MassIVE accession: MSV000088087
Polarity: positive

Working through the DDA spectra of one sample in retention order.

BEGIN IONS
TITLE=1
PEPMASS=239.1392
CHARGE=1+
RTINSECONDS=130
221.1285 100 C12H17N2O2+ (H2O lost)
175.1233 37 C11H15N2+ (CH2O2 + H2O lost)
239.1387 26 C12H19N2O3+ precursor
204.0118 13
222.1323 12
107.0605 8 C6H7N2+ (C6H12O3 lost)
194.0274 8
165.1025 7 C9H13N2O+ (C3H6O2 lost)
222.0220 7
194.0818 6 C10H12NO3+ (C2H7N lost)
END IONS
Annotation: Composition C12H19N2O3+; not identified further.

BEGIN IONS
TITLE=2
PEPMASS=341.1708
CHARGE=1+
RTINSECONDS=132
341.1706 100 C16H25N2O6+ precursor
70.0654 27 C4H8N+
86.0965 26 C5H12N+
180.0657 17 C9H10NO3+ (C7H15NO3 lost)
84.0809 16 C5H10N+
205.0976 14 C11H13N2O2+ (C5H12O4 lost)
72.0810 13 C4H10N+
198.0766 11 C9H12NO4+ (C7H13NO2 lost)
299.0550 11
116.0708 9 C5H10NO2+
END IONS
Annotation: Ion C16H25N2O6+, likely [M+H]+ of C16H24N2O6; structure open.

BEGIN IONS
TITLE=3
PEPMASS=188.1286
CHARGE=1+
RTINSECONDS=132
138.0917 100 C8H12NO+ (CH6O2 lost)
156.1020 59 C8H14NO2+ (CH4O lost)
170.1177 57 C9H16NO2+ (H2O lost)
110.0966 51 C7H12N+ (C2H6O3 lost)
110.0602 25 C6H8NO+ (C3H10O2 lost)
140.1073 17 C8H14NO+ (CH4O2 lost)
139.0950 9
96.0808 9 C6H10N+ (C3H8O3 lost)
69.0702 8 C5H9+ (C4H9NO3 lost)
95.0856 8 C7H11+ (C2H7NO3 lost)
END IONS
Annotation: Ion C9H18NO3+, likely [M+H]+ of C9H17NO3; structure open.

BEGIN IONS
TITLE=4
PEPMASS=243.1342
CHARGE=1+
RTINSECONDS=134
86.0965 100 C5H12N+ (C6H7NO4 lost)
197.1289 32 C10H17N2O2+ (CH2O2 lost)
84.0445 31 C4H6NO+ (C7H13NO3 lost)
132.1022 23 C6H14NO2+ (C5H5NO2 lost)
183.1020 22 C10H15O3+ (CH4N2O lost)
129.0661 16 C5H9N2O2+ (C6H10O2 lost)
70.0654 8 C4H8N+ (C7H11NO4 lost)
69.0702 6 C5H9+ (C6H10N2O4 lost)
179.1068 6
151.0755 5 C9H11O2+ (C2H8N2O2 lost)
END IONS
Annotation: Composition C11H19N2O4+; not identified further. Likely class: Carboxylic acids and derivatives.

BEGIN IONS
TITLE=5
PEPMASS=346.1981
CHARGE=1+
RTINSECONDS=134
72.0811 100 C4H10N+
86.0965 81 C5H12N+
187.1081 74 C8H15N2O3+ (C7H13NO3 lost)
201.1239 74 C9H17N2O3+ (C6H11NO3 lost)
215.1028 22 C9H15N2O4+ (C6H13NO2 lost)
132.1022 19 C6H14NO2+
70.0655 18 C4H8N+
229.1185 15 C10H17N2O4+ (C5H11NO2 lost)
169.0972 14 C8H13N2O2+ (C7H15NO4 lost)
247.1289 13 C10H19N2O5+ (C5H9NO lost)
END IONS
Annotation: Ion C15H28N3O6+, likely [M+H]+ of C15H27N3O6; structure open. Likely class: Polypeptides.
Ranked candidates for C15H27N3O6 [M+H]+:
  Val-Asp-Ile, CCC(C)C(NC(=O)C(CC(=O)O)NC(=O)C(N)C(C)C)C(=O)O, p=0.09
  Val-Asp-Leu, CC(C)CC(NC(=O)C(CC(=O)O)NC(=O)C(N)C(C)C)C(=O)O, p=0.07
  not listed, p=0.84

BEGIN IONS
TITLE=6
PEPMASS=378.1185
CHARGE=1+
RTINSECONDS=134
70.0655 100
325.0707 83 C18H13O6+ (2 H2O + NH3 lost)
114.0916 76
283.0602 74 C16H11O5+ (C2H9NO3 lost)
137.0237 60 C7H5O3+
163.0390 58 C9H7O3+
233.0445 53 C12H9O5+ (C6H11NO3 lost)
72.0811 48
86.0965 44
259.1653 35
END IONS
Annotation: Composition C18H20NO8+; not identified further.

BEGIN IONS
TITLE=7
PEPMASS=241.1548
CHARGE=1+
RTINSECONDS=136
195.1497 100 C11H19N2O+ (CH2O2 lost)
241.1547 53 C12H21N2O3+ precursor
82.0652 20 C5H8N+ (C7H13NO3 lost)
86.0965 20 C5H12N+ (C7H9NO3 lost)
130.0866 14 C6H12NO2+ (C6H9NO lost)
167.1545 14 C10H19N2+ (C2H2O3 lost)
144.1022 14 C7H14NO2+ (C5H7NO lost)
70.0655 13 C4H8N+ (C8H13NO3 lost)
196.1532 12
197.1289 12 C10H17N2O2+ (C2H4O lost)
END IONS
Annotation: Ion C12H21N2O3+, likely [M+H]+ of C12H20N2O3; structure open.
Ranked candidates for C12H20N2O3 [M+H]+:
  CCC(C)C(NC(=O)C1CCC=CN1)C(=O)O (in silico), p=0.13
  not listed, p=0.87

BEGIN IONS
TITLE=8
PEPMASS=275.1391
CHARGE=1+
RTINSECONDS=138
70.0654 100 C4H8N+
275.1387 23 C15H19N2O3+ precursor
131.0494 16 C9H7O+ (C6H12N2O2 lost)
176.0709 12 C10H10NO2+ (C5H9NO lost)
86.0965 7 C5H12N+ (C10H7NO3 lost)
120.0810 5 C8H10N+ (C7H9NO3 lost)
72.0810 5 C4H10N+
71.0687 5
125.0236 5 C6H5O3+ (C9H14N2 lost)
101.0598 4 C5H9O2+ (C10H10N2O lost)
END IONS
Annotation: Ion C15H19N2O3+, likely [M+H]+ of C15H18N2O3; structure open.
Ranked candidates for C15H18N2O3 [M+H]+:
  O=C(O)C1Cc2ccccc2CN1C(=O)C1CCCN1, p=0.18
  O=C(O)C1Cc2ccccc2C(C(=O)C2CCCN2)N1 (in silico), p=0.07
  not listed, p=0.75

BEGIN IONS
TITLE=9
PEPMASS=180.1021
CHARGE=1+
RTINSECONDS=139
80.0497 100 C5H6N+ (C5H8O2 lost)
180.1021 91 C10H14NO2+ precursor
101.0598 51 C5H9O2+ (C5H5N lost)
55.0547 29 C4H7+ (C6H7NO2 lost)
150.0915 15 C9H12NO+ (CH2O lost)
83.0493 13 C5H7O+ (C5H7NO lost)
164.0706 13 C9H10NO2+ (CH4 lost)
94.0651 12 C6H8N+ (C4H6O2 lost)
136.0761 9 C8H10NO+ (C2H4O lost)
111.9684 8
END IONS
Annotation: Composition C10H14NO2+; not identified further.

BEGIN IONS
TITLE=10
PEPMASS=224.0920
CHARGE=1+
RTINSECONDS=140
164.0706 100 C9H10NO2+ (C2H4O2 lost)
182.0816 21 C9H12NO3+ (C2H2O lost)
122.0603 14 C7H8NO+ (C4H6O3 lost)
165.0741 10
END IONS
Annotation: Composition C11H14NO4+; not identified further. Likely class: Phenylpropanoic acids.

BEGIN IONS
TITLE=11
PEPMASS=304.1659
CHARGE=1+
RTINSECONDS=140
72.0810 100 C4H10N+
188.0709 85 C11H10NO2+ (C5H12N2O lost)
205.0975 76 C11H13N2O2+ (C5H9NO lost)
159.0917 40 C10H11N2+ (C6H11NO3 lost)
287.1390 32 C16H19N2O3+ (NH3 lost)
304.1672 19 C16H22N3O3+ precursor
269.1748 17
144.0811 14 C10H10N+ (C6H12N2O3 lost)
132.0811 13 C9H10N+ (C7H12N2O3 lost)
189.0743 10
END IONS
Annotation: C16H21N3O3, [M+H]+: Val-trp or an isomer (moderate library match). CC(C)C(N)C(=O)NC(Cc1c[nH]c2ccccc12)C(=O)O. Class: Organic acids and derivatives > Carboxylic acids and derivatives.

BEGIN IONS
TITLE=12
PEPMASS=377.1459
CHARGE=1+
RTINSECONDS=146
243.0877 100 C12H11N4O2+ (piece *n1c2nc(=O)nc(O)c-2nc2cc(C)c(C)cc21)
377.1457 75 C17H21N4O6+ precursor
69.0338 15 C4H5O+
244.0914 14
99.0441 10 C5H7O2+
172.0871 8 C10H10N3+
57.0340 8 C3H5O+
86.0965 7
81.0336 6 C5H5O+
216.0768 5 C11H10N3O2+ (C6H11NO4 lost)
END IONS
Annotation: [M+H]+ of Riboflavin (C17H20N4O6); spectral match. Cc1cc2nc3c(O)nc(=O)nc-3n(CC(O)C(O)C(O)CO)c2cc1C. Belongs to Pteridines and derivatives.
